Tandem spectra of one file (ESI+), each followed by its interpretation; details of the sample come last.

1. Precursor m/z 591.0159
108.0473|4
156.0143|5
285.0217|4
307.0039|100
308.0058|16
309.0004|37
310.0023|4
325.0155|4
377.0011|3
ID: Ion formula C20H18Cl2N8NaO4S2+; adduct and structure open. Observed at 226 s.
Peaks: 108.0473 = C3H10NOS+

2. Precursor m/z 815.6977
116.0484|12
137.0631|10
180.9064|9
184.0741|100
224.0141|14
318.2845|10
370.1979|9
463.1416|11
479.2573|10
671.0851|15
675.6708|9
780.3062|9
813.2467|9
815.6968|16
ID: Level 3: SM 42:1;O2 | C47H95N2O6P | [M+H]+. Observed at 488 s.
Peaks: 815.6968 = C47H96N2O6P+ (precursor); 184.0741 = C5H15NO4P+

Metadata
Instrument: maXis
Sample metadata: run type: pooled QC; method: C18 reverse phase, ESI positive, maXis impact HD
Dataset: GF vs. SPF Mouse Duodenum
MassIVE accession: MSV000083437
